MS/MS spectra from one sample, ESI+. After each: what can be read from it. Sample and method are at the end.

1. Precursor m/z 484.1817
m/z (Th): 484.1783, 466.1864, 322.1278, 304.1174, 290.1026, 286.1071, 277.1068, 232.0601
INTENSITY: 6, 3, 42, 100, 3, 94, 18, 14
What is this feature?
Likely formula C22H29NO11 ([M+H]+, ion C22H30NO11+). (p = 0.90). Observed at 279 s.
Ranked candidates for C22H29NO11 [M+H]+: COc1c(CC(O)C(C)(C)OC2OC(CO)C(O)C(O)C2O)c(O)nc2c3c(ccc12)OCO3 (in silico), p=11% | not listed, p=89%
Peak assignments: 232.0601: C12H10NO4+ | 277.1068: C15H17O5+ | 286.1071: C16H16NO4+ | 304.1174: C16H18NO5+ | 322.1278: C16H20NO6+ | 484.1783: C22H30NO11+ precursor

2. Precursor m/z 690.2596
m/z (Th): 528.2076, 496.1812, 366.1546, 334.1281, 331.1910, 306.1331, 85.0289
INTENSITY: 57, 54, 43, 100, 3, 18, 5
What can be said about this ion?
Formula only (level 4): ion C30H44NO17+; adduct uncertain. Observed at 269 s.
Peak assignments: 85.0289: C4H5O2+ | 306.1331: C16H20NO5+ | 334.1281: C17H20NO6+ | 366.1546: C18H24NO7+ | 496.1812: C23H30NO11+ | 528.2076: C24H34NO12+

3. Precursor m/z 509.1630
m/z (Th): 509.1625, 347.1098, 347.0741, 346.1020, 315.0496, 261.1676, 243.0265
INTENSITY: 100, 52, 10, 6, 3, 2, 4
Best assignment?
Likely formula C22H30O12 ([M+Na]+, ion C22H30NaO12+). (p = 0.96). Observed at 277 s.
Peak assignments: 243.0265: C11H8NaO5+ | 346.1020: C16H19NaO7+• | 347.0741: C15H16NaO8+ | 347.1098: C16H20NaO7+ | 509.1625: C22H30NaO12+ precursor

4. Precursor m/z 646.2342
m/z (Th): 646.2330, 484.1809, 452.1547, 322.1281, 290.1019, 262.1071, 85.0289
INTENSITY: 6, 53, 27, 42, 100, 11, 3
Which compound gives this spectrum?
Ion formula C28H40NO16+; adduct and structure open. (p = 0.97). Observed at 279 s.
Peak assignments: 262.1071: C14H16NO4+ | 290.1019: C15H16NO5+ | 322.1281: C16H20NO6+ | 452.1547: C21H26NO10+ | 484.1809: C22H30NO11+ | 646.2330: C28H40NO16+ precursor

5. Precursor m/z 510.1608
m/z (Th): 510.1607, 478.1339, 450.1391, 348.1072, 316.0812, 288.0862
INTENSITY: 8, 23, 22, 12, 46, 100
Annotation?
Formula only (level 4): ion C23H28NO12+; adduct uncertain. Observed at 274 s.
Peak assignments: 288.0862: C15H14NO5+ | 316.0812: C16H14NO6+ | 348.1072: C17H18NO7+ | 450.1391: C21H24NO10+ (C2H4O2 lost) | 478.1339: C22H24NO11+ (CH4O lost) | 510.1607: C23H28NO12+ precursor

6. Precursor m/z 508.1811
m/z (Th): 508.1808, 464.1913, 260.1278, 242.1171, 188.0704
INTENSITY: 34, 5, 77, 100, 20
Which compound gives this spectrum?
Likely formula C24H29NO11 ([M+H]+, ion C24H30NO11+). (p = 0.96). Observed at 271 s.
Ranked candidates for C24H29NO11 [M+H]+: COc1c2c(nc3ccccc13)OC(C(C)(C)OC1OC(COC(=O)CC(=O)O)C(O)C(O)C1O)C2 (in silico), p=9% | COc1c2c(nc3ccccc13)OC(C)(C)C(OC1OC(COC(=O)CC(=O)O)C(O)C(O)C1O)C2 (in silico), p=6% | not listed, p=85%
Peak assignments: 188.0704: C11H10NO2+ | 242.1171: C15H16NO2+ | 260.1278: C15H18NO3+ | 464.1913: C23H30NO9+ (CO2 lost) | 508.1808: C24H30NO11+ precursor

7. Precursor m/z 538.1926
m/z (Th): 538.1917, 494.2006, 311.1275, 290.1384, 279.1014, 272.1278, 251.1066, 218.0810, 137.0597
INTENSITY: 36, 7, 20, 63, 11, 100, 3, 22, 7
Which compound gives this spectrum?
Likely formula C25H31NO12 ([M+H]+, ion C25H32NO12+). Likely class: Quinolines and derivatives. (p = 0.95). Observed at 270 s.
Peak assignments: 137.0597: C8H9O2+ | 218.0810: C12H12NO3+ | 272.1278: C16H18NO3+ | 279.1014: C18H15O3+ | 290.1384: C16H20NO4+ | 311.1275: C19H19O4+ | 494.2006: C24H32NO10+ (CO2 lost) | 538.1917: C25H32NO12+ precursor

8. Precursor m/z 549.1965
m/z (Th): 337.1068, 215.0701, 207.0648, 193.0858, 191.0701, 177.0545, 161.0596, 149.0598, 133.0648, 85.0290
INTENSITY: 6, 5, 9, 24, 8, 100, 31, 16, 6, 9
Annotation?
Ion formula C27H33O12+; adduct and structure open. (p = 1.00). Observed at 269 s.
Peak assignments: 85.0290: C4H5O2+ | 133.0648: C9H9O+ | 149.0598: C9H9O2+ | 161.0596: C10H9O2+ | 177.0545: C10H9O3+ | 191.0701: C11H11O3+ | 193.0858: C11H13O3+ | 207.0648: C11H11O4+ | 215.0701: C13H11O3+ | 337.1068: C20H17O5+

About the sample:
Sample origin: Ptelea trifoliata
Mass spectrometer: Orbitrap Fusion
Sample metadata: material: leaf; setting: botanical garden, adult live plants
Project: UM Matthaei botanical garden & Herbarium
Tags: Plant peptides
